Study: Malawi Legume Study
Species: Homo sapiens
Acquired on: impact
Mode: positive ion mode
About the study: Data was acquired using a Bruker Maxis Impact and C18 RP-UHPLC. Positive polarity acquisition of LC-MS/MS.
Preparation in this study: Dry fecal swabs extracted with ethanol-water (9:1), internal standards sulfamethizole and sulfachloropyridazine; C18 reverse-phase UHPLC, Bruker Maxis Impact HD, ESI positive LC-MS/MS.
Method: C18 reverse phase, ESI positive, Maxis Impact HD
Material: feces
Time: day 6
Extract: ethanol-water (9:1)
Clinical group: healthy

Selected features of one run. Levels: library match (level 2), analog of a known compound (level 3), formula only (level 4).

Scan(title="F1", precursor_mz=441.2029, charge_state="1+", rt_sec=209, peakList={145.0285: (2010, "C9H5O2+"), 177.0548: (10000, "C10H9O3+ feruloyl acylium"), 178.0574: 583, 265.1547: (4905, "C14H21N2O3+ from *NCCCCNC(=O)C=Cc1ccc(O)c(OC)c1"), 266.1561: 880, 291.1336: (560, "C15H19N2O4+ from *C(=O)NCCCCNC(=O)C=Cc1ccc(O)c(OC)c1"), 441.2014: (3943, "precursor")})
ID: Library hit: Diferuloyl putrescine; C24H28N2O6; [M+H]+; COc1cc(C=CC(=O)NCCCCNC(=O)C=Cc2ccc(O)c(OC)c2)ccc1O. A positional isomer or stereoisomer could give the same spectrum.

Scan(title="F2", precursor_mz=441.2029, charge_state="1+", rt_sec=209, peakList={145.0286: (2245, "C9H5O2+"), 149.0600: (424, "C9H9O2+ from *C=Cc1ccc(O)c(OC)c1"), 177.0549: (10000, "C10H9O3+ feruloyl acylium"), 178.0578: 1049, 248.1277: (404, "C14H18NO3+ from *CCCCNC(=O)C=Cc1ccc(O)c(OC)c1"), 265.1557: (4551, "C14H21N2O3+ from *NCCCCNC(=O)C=Cc1ccc(O)c(OC)c1"), 266.1572: 650, 291.1351: (552, "C15H19N2O4+ from *C(=O)NCCCCNC(=O)C=Cc1ccc(O)c(OC)c1"), 441.2019: (4089, "precursor")})
ID: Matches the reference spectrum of Diferuloyl putrescine. Formula C24H28N2O6, ion [M+H]+, structure COc1cc(C=CC(=O)NCCCCNC(=O)C=Cc2ccc(O)c(OC)c2)ccc1O. Regioisomers cannot be ruled out by MS2.

Scan(title="F3", precursor_mz=371.2590, charge_state="1+", rt_sec=217, peakList={121.0629: 1078, 157.1053: 1578, 159.1173: (844, "C12H15+"), 161.0961: (734, "C11H13O+"), 171.1183: (906, "C13H15+"), 183.1167: (703, "C14H15+ (C10H20O3 lost)"), 197.1340: (1296, "C15H17+ (C9H18O3 lost)"), 198.1346: 875, 209.1316: (1016, "C16H17+ (C8H18O3 lost)"), 211.1501: (1609, "C16H19+ (C8H16O3 lost)"), 229.1606: (1250, "C16H21O+ (C8H14O2 lost)"), 245.1531: (1078, "C16H21O2+ (C8H14O lost)"), 247.9688: 719, 335.2417: 1562, 353.2491: (10000, "C24H33O2+ (H2O lost)"), 354.2552: 2406, 369.3512: 891, 371.2574: (6187, "precursor")})
ID: The ion is C24H35O3+. Estimated probability 1.00.

Scan(title="F4", precursor_mz=389.2697, charge_state="1+", rt_sec=253, peakList={133.1017: (599, "C10H13+"), 157.1017: (537, "C12H13+"), 159.1181: (497, "C12H15+"), 193.1223: (646, "C12H17O2+ (C12H20O2 lost)"), 195.1376: (511, "C12H19O2+ (C12H18O2 lost)"), 209.1327: (538, "C16H17+ (C8H20O4 lost)"), 227.1428: (594, "C16H19O+ (C8H18O3 lost)"), 243.1379: (524, "C16H19O2+ (C8H18O2 lost)"), 245.1544: (1245, "C16H21O2+ (C8H16O2 lost)"), 271.1700: (1285, "C18H23O2+ (C6H14O2 lost)"), 317.2274: (1025, "C24H29+ (H8O4 lost)"), 335.2382: (3723, "C24H31O+ (3 H2O lost)"), 336.2423: 758, 353.2488: (10000, "C24H33O2+ (2 H2O lost)"), 354.2525: 2742, 371.2592: (6333, "C24H35O3+ (H2O lost)"), 372.2632: 1509, 389.2692: (7178, "precursor")})
ID: The ion is C24H37O4+. Likely class: Steroids and steroid derivatives. Estimated probability 1.00.

Scan(title="F5", precursor_mz=371.2589, charge_state="1+", rt_sec=253, peakList={93.0693: (626, "C7H9+"), 133.1023: (767, "C10H13+"), 147.1169: (575, "C11H15+"), 157.1024: (696, "C12H13+"), 159.1189: 653, 171.1184: (673, "C13H15+"), 193.1238: (747, "C12H17O2+ (C12H18O lost)"), 197.1306: 1017, 209.1350: 669, 211.1514: 782, 223.1488: (579, "C17H19+ (C7H16O3 lost)"), 227.1460: 571, 317.2285: (1260, "C24H29+ (3 H2O lost)"), 335.2377: (4819, "C24H31O+ (2 H2O lost)"), 336.2423: 1677, 353.2478: (10000, "C24H33O2+ (H2O lost)"), 354.2505: 2690, 371.2598: (8721, "precursor")})
ID: The ion is C24H35O3+. Likely class: Steroids and steroid derivatives. Estimated probability 1.00.

Scan(title="F6", precursor_mz=813.5529, charge_state="1+", rt_sec=253, peakList={227.1439: (495, "C16H19O+"), 245.1544: (1356, "C16H21O2+"), 253.1603: (482, "C18H21O+"), 271.1692: (1931, "C18H23O2+"), 297.1846: (461, "C20H25O2+"), 317.2275: (906, "C24H29+"), 335.2374: (2910, "C24H31O+"), 336.2410: 789, 353.2490: (10000, "C24H33O2+"), 354.2524: 2827, 355.2581: 480, 371.2588: (4473, "C24H35O3+"), 372.2610: 1019, 389.2698: (7275, "C24H37O4+"), 390.2726: 2111, 407.2800: (532, "C24H39O5+"), 795.5411: (737, "C48H75O9+ (H2O lost)"), 813.5549: (2489, "precursor")})
ID: The ion is C48H77O10+. Likely class: Steroids and steroid derivatives. Estimated probability 1.00.

Scan(title="F7", precursor_mz=353.2483, charge_state="1+", rt_sec=254, peakList={143.0861: (1370, "C11H11+"), 145.1015: (1575, "C11H13+"), 169.1017: (876, "C13H13+ (C11H20O2 lost)"), 171.1166: (888, "C13H15+ (C11H18O2 lost)"), 183.1171: (1287, "C14H15+ (C10H18O2 lost)"), 185.1322: (1165, "C14H17+ (C10H16O2 lost)"), 209.1328: (1218, "C16H17+ (C8H16O2 lost)"), 225.1635: (771, "C17H21+ (C7H12O2 lost)"), 227.1441: (921, "C16H19O+ (C8H14O lost)"), 235.1488: (1228, "C18H19+ (C6H14O2 lost)"), 245.1542: (3323, "C16H21O2+ (C8H12 lost)"), 253.1600: (1508, "C18H21O+ (C6H12O lost)"), 271.1702: (3635, "C18H23O2+ (C6H10 lost)"), 285.1862: (860, "C19H25O2+ (C5H8 lost)"), 297.1875: (1366, "C20H25O2+ (C4H8 lost)"), 317.2268: (1407, "C24H29+ (2 H2O lost)"), 335.2375: (3232, "C24H31O+ (H2O lost)"), 353.2491: (10000, "precursor")})
ID: The ion is C24H33O2+. Likely class: Steroids and steroid derivatives. Possibly formed in the source. Estimated probability 1.00.

Scan(title="F8", precursor_mz=371.2590, charge_state="1+", rt_sec=254, peakList={123.0793: 675, 131.0840: 633, 133.1030: 640, 157.1037: 792, 169.1014: (838, "C13H13+"), 183.1162: (647, "C14H15+ (C10H20O3 lost)"), 185.1328: (682, "C14H17+ (C10H18O3 lost)"), 195.1430: 647, 197.1334: (1294, "C15H17+ (C9H18O3 lost)"), 209.1332: (661, "C16H17+ (C8H18O3 lost)"), 227.1417: 735, 245.1545: (629, "C16H21O2+ (C8H14O lost)"), 317.2275: (1050, "C24H29+ (3 H2O lost)"), 335.2381: (4539, "C24H31O+ (2 H2O lost)"), 336.2405: 958, 353.2492: (10000, "C24H33O2+ (H2O lost)"), 354.2519: 2064, 371.2593: (9360, "precursor")})
ID: The ion is C24H35O3+. Likely class: Steroids and steroid derivatives. Estimated probability 1.00.

Scan(title="F9", precursor_mz=389.2697, charge_state="1+", rt_sec=255, peakList={193.1214: (604, "C12H17O2+ (C12H20O2 lost)"), 195.1393: (549, "C12H19O2+ (C12H18O2 lost)"), 199.1495: (420, "C15H19+ (C9H18O4 lost)"), 245.1551: (1575, "C16H21O2+ (C8H16O2 lost)"), 271.1704: (1298, "C18H23O2+ (C6H14O2 lost)"), 317.2281: (852, "C24H29+ (H8O4 lost)"), 335.2375: (3347, "C24H31O+ (3 H2O lost)"), 336.2407: 679, 353.2485: (10000, "C24H33O2+ (2 H2O lost)"), 354.2518: 2031, 371.2591: (5513, "C24H35O3+ (H2O lost)"), 372.2637: 1484, 389.2702: (6777, "precursor")})
ID: The ion is C24H37O4+. Likely class: Steroids and steroid derivatives. Estimated probability 1.00.

Scan(title="F10", precursor_mz=353.2483, charge_state="1+", rt_sec=255, peakList={143.0855: (795, "C11H11+"), 145.1009: (885, "C11H13+"), 157.1030: 887, 169.1008: (855, "C13H13+ (C11H20O2 lost)"), 183.1165: (1103, "C14H15+ (C10H18O2 lost)"), 185.1334: (781, "C14H17+ (C10H16O2 lost)"), 209.1328: (1247, "C16H17+ (C8H16O2 lost)"), 225.1644: (847, "C17H21+ (C7H12O2 lost)"), 227.1426: (898, "C16H19O+ (C8H14O lost)"), 235.1474: (1481, "C18H19+ (C6H14O2 lost)"), 245.1535: (3340, "C16H21O2+ (C8H12 lost)"), 253.1584: (1217, "C18H21O+ (C6H12O lost)"), 271.1715: (3145, "C18H23O2+ (C6H10 lost)"), 297.1847: (1255, "C20H25O2+ (C4H8 lost)"), 311.2081: 705, 317.2254: (898, "C24H29+ (2 H2O lost)"), 335.2367: (2137, "C24H31O+ (H2O lost)"), 353.2470: (10000, "precursor")})
ID: The ion is C24H33O2+. Likely class: Steroids and steroid derivatives. Possibly formed in the source. Estimated probability 1.00.

Scan(title="F11", precursor_mz=813.5532, charge_state="1+", rt_sec=255, peakList={227.1382: 702, 245.1538: (1173, "C16H21O2+"), 271.1714: (1002, "C18H23O2+"), 307.2439: (712, "C23H31+"), 317.2285: (1377, "C24H29+"), 335.2404: 3298, 336.2436: 637, 353.2487: (10000, "C24H33O2+"), 354.2495: 2979, 371.2590: (4885, "C24H35O3+"), 372.2619: 1746, 389.2689: (7388, "C24H37O4+"), 390.2733: 2480, 391.2747: 664, 407.2825: (5449, "C24H39O5+"), 408.2827: (1907, "C31H36+•"), 795.5430: (643, "C48H75O9+ (H2O lost)"), 813.5565: (2201, "precursor")})
ID: The ion is C48H77O10+. Estimated probability 1.00.

Scan(title="F12", precursor_mz=316.2494, charge_state="1+", rt_sec=258, peakList={83.0492: (192, "C5H7O+"), 85.0284: (2876, "C4H5O2+"), 88.0388: (178, "C3H6NO2+"), 115.9613: 199, 128.9723: 199, 149.0612: (717, "C9H9O2+ (C8H25NO2 lost)"), 155.1424: (611, "C10H19O+ (C7H15NO3 lost)"), 194.9996: 192, 213.1036: 213, 257.1755: (945, "C14H25O4+ (C3H9N lost)"), 258.1847: 249, 259.1152: 234, 281.2672: 199, 288.1053: 234, 300.1642: 206, 301.1097: 199, 309.1455: 192, 316.2487: (10000, "precursor")})
ID: The ion is C17H34NO4+. Estimated probability 1.00.

Scan(title="F13", precursor_mz=817.5845, charge_state="1+", rt_sec=272, peakList={245.1541: (401, "C16H21O2+"), 355.2642: (10000, "C24H35O2+"), 356.2671: 2454, 373.2748: (5742, "C24H37O3+"), 374.2789: 1456, 799.5764: (455, "C48H79O9+ (H2O lost)"), 817.5848: (1609, "precursor")})
ID: The ion is C48H81O10+. Likely class: Steroids and steroid derivatives. Estimated probability 1.00.
Possible structures for C24H40O5 [2M+H]+ (probability): cholic acid, CC(CCC(=O)O)C1CCC2C3C(O)CC4CC(O)CCC4(C)C3CC(O)C12C 0.30 | none of these 0.70

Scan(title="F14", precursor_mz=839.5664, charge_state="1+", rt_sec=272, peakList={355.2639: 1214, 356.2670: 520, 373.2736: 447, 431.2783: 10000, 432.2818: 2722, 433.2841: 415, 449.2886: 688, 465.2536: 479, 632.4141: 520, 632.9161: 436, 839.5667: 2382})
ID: The ion is C48H80NaO10+. Likely class: Steroids and steroid derivatives. Estimated probability 1.00.

Scan(title="F15", precursor_mz=391.2852, charge_state="1+", rt_sec=273, peakList={145.1017: (645, "C11H13+"), 147.1184: 568, 159.1186: 527, 161.1327: (511, "C12H17+"), 213.1647: (1011, "C16H21+ (C8H18O4 lost)"), 259.1692: (440, "C17H23O2+ (C7H16O2 lost)"), 337.2528: (414, "C24H33O+ (3 H2O lost)"), 355.2640: (10000, "C24H35O2+ (2 H2O lost)"), 356.2678: 2208, 373.2734: (2194, "C24H37O3+ (H2O lost)"), 374.2782: 566, 391.2848: (884, "precursor")})
ID: Putatively cholic acid (C24H40O5, [M+H-H2O]+): CC(CCC(=O)O)C1CCC2C3C(O)CC4CC(O)CCC4(C)C3CC(O)C12C Alternative with the same formula: CC(CCC(=O)O)C1CCC2(O)C3C(O)CC4CC(O)CCC4(C)C3CCC12C.

Scan(title="F16", precursor_mz=817.5840, charge_state="1+", rt_sec=273, peakList={337.2538: (405, "C24H33O+"), 355.2640: (10000, "C24H35O2+"), 356.2674: 2771, 373.2743: (7979, "C24H37O3+"), 374.2780: 2129, 391.2849: (667, "C24H39O4+"), 799.5723: (1274, "C48H79O9+ (H2O lost)"), 800.5776: 613, 817.5834: (4055, "precursor")})
ID: The ion is C48H81O10+. Likely class: Steroids and steroid derivatives. Estimated probability 1.00.

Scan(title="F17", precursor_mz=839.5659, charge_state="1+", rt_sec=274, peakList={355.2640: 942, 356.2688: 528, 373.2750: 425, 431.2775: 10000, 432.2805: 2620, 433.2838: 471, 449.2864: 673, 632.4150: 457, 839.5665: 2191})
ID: The ion is C48H80NaO10+. Likely class: Steroids and steroid derivatives. Estimated probability 1.00.

Scan(title="F18", precursor_mz=432.3139, charge_state="1+", rt_sec=279, peakList={152.1076: (787, "C9H14NO+"), 159.1178: (807, "C12H15+"), 163.0841: 787, 172.0965: (807, "C8H14NO3+"), 197.0177: 724, 201.1660: 1470, 239.1843: 704, 243.1249: 704, 300.2457: 704, 321.2596: (891, "C24H33+ (C2H9NO4 lost)"), 339.2652: 745, 340.2799: 828, 399.3320: 1056, 413.3051: 1056, 414.3030: (10000, "C26H40NO3+ (H2O lost)"), 415.3053: 2029, 417.3229: 745, 430.3139: 2029})
ID: The ion is C26H42NO4+. Estimated probability 0.93.

Scan(title="F19", precursor_mz=432.3130, charge_state="1+", rt_sec=280, peakList={126.0574: 616, 143.0851: (766, "C11H11+"), 158.0779: 1051, 163.1439: 630, 172.1014: 781, 175.1584: 616, 255.1967: (480, "C15H27O3+ (C11H15NO lost)"), 305.0697: 601, 322.2684: 706, 339.2690: (1816, "C24H35O+ (C2H7NO3 lost)"), 351.1909: 676, 354.0265: 660, 381.3103: 796, 399.3468: 811, 414.3017: (10000, "C26H40NO3+ (H2O lost)"), 415.3076: 3513, 417.3442: 646, 430.3222: 480})
ID: The ion is C26H42NO4+. Estimated probability 1.00.

Scan(title="F20", precursor_mz=432.3133, charge_state="1+", rt_sec=281, peakList={127.1100: 1322, 138.0920: (769, "C8H12NO+"), 161.1323: (1010, "C12H17+"), 215.1791: (1106, "C16H23+"), 225.1633: (986, "C17H21+"), 242.2016: 793, 254.2018: (1034, "C19H26+•"), 277.0844: 769, 301.0837: 745, 339.2661: 1394, 358.1000: 1226, 362.6737: 865, 381.3042: 889, 411.2391: 914, 414.2360: 889, 414.2996: (10000, "C26H40NO3+ (H2O lost)"), 415.3021: 3918, 421.2324: 769})
ID: The ion is C26H42NO4+. Estimated probability 0.99.

Scan(title="F21", precursor_mz=391.2847, charge_state="1+", rt_sec=292, peakList={105.0712: 1013, 135.1156: 1186, 137.0960: 716, 145.1000: 1043, 147.1176: 869, 159.1165: (1442, "C12H15+"), 189.1261: 920, 195.1355: 920, 199.1483: (2137, "C15H19+ (C9H20O4 lost)"), 213.1638: (828, "C16H21+ (C8H18O4 lost)"), 241.1607: 1278, 319.2458: 880, 337.2516: (4294, "C24H33O+ (3 H2O lost)"), 338.2537: 1043, 355.2652: (10000, "C24H35O2+ (2 H2O lost)"), 356.2674: 2903, 373.2769: (5503, "C24H37O3+ (H2O lost)"), 374.2731: 706})
ID: Level 3: C24H38O4 | [M+H]+ | 3a,7k-chenodeoxy-cholic-acid or isomer | CC(CCC(=O)O)C1CCC2C3C(=O)CC4CC(O)CCC4(C)C3CCC12C. Belongs to Lipids and lipid-like molecules > Steroids and steroid derivatives.

Scan(title="F22", precursor_mz=391.2852, charge_state="1+", rt_sec=294, peakList={159.1172: (430, "C12H15+"), 199.1483: (413, "C15H19+ (C9H20O4 lost)"), 213.1649: (679, "C16H21+ (C8H18O4 lost)"), 319.2422: (636, "C24H31+ (H8O4 lost)"), 337.2530: (3091, "C24H33O+ (3 H2O lost)"), 338.2565: 896, 355.2639: (10000, "C24H35O2+ (2 H2O lost)"), 356.2679: 2356, 373.2745: (7529, "C24H37O3+ (H2O lost)"), 374.2769: 1675, 391.2833: (767, "precursor")})
ID: The ion is C24H39O4+. Likely class: Steroids and steroid derivatives. Possibly formed in the source. Estimated probability 1.00.

Scan(title="F23", precursor_mz=373.2748, charge_state="1+", rt_sec=294, peakList={135.1172: (684, "C10H15+"), 145.1008: (792, "C11H13+"), 147.1118: 635, 157.1027: (1085, "C12H13+"), 159.1180: (1007, "C12H15+"), 161.1303: 792, 193.1239: (782, "C12H17O2+ (C12H20O lost)"), 199.1525: 928, 213.1633: (596, "C16H21+ (C8H16O3 lost)"), 227.1777: 587, 247.1696: (1115, "C16H23O2+ (C8H14O lost)"), 337.2550: (3479, "C24H33O+ (2 H2O lost)"), 352.1498: 655, 355.2111: 674, 355.2620: (10000, "C24H35O2+ (H2O lost)"), 356.2648: 645, 357.2739: 860, 373.2740: (5474, "precursor")})
ID: The ion is C24H37O3+. Likely class: Steroids and steroid derivatives. Possibly formed in the source. Estimated probability 1.00.

Scan(title="F24", precursor_mz=391.2850, charge_state="1+", rt_sec=295, peakList={119.0861: (518, "C9H11+"), 147.1186: 572, 159.1178: (594, "C12H15+"), 173.1338: (485, "C13H17+"), 199.1480: (703, "C15H19+ (C9H20O4 lost)"), 213.1632: (494, "C16H21+ (C8H18O4 lost)"), 319.2414: (499, "C24H31+ (H8O4 lost)"), 337.2535: (3711, "C24H33O+ (3 H2O lost)"), 338.2539: 703, 355.2637: (10000, "C24H35O2+ (2 H2O lost)"), 356.2674: 2025, 373.2747: (6265, "C24H37O3+ (H2O lost)"), 374.2785: 1097, 391.2835: (523, "precursor")})
ID: The ion is C24H39O4+. Likely class: Steroids and steroid derivatives. Possibly formed in the source. Estimated probability 1.00.

Scan(title="F25", precursor_mz=344.2798, charge_state="1+", rt_sec=297, peakList={85.0280: (3318, "C4H5O2+"), 115.0801: 252, 144.1021: (699, "C7H14NO2+"), 183.0001: 259, 183.1764: 267, 195.0185: 212, 210.0236: 252, 213.1685: 299, 215.0907: 252, 235.0821: 228, 239.1819: 220, 244.9637: 220, 266.9912: 220, 285.2010: 1289, 286.2104: 307, 325.2473: 259, 342.2630: 291, 344.2812: (10000, "precursor")})
ID: The ion is C19H38NO4+. Likely class: Fatty Acyls. Estimated probability 1.00.

Scan(title="F26", precursor_mz=785.5944, charge_state="1+", rt_sec=311, peakList={357.2797: (10000, "C24H37O2+"), 358.2831: 2820, 375.2889: (1445, "C24H39O3+"), 376.2953: 424})
ID: The ion is C48H81O8+. Likely class: Steroids and steroid derivatives. Estimated probability 1.00.

Scan(title="F27", precursor_mz=785.5949, charge_state="1+", rt_sec=312, peakList={357.2800: (10000, "C24H37O2+"), 358.2829: 2477, 375.2899: (1350, "C24H39O3+"), 376.2945: 414})
ID: The ion is C48H81O8+. Likely class: Steroids and steroid derivatives. Estimated probability 1.00.

Scan(title="F28", precursor_mz=807.5769, charge_state="1+", rt_sec=313, peakList={357.2816: (2642, "C24H37O2+"), 358.2836: 1892, 395.2238: (511, "C25H31O4+"), 415.2809: (10000, "C24H40NaO4+"), 416.2857: 3752, 417.2871: 580, 433.2935: 3315, 434.2958: 706, 449.2559: (1135, "C25H37O7+"), 450.2625: 435, 467.2671: (744, "C25H39O8+"), 805.5356: 523, 807.5671: (864, "precursor")})
ID: The ion is C48H80NaO8+. Likely class: Steroids and steroid derivatives. Estimated probability 1.00.

Scan(title="F29", precursor_mz=255.2328, charge_state="1+", rt_sec=339, peakList={83.0849: (2864, "C6H11+ (C10H20O2 lost)"), 85.1017: (3318, "C6H13+ (C10H18O2 lost)"), 95.0867: (2482, "C7H11+ (C9H20O2 lost)"), 97.0657: (1644, "C6H9O+ (C10H22O lost)"), 97.1007: (2776, "C7H13+ (C9H18O2 lost)"), 107.0857: (1556, "C8H11+ (C8H20O2 lost)"), 109.1004: (2834, "C8H13+ (C8H18O2 lost)"), 123.1175: (2482, "C9H15+ (C7H16O2 lost)"), 125.0945: 2231, 135.1187: 2114, 139.1130: (2776, "C9H15O+ (C7H16O lost)"), 149.1324: 1968, 153.1264: 3113, 163.1493: 1630, 219.2106: (10000, "C16H27+ (2 H2O lost)"), 220.2148: 2231, 237.2251: 6709, 238.2267: 1542})
ID: The ion is C16H31O2+. Estimated probability 1.00.
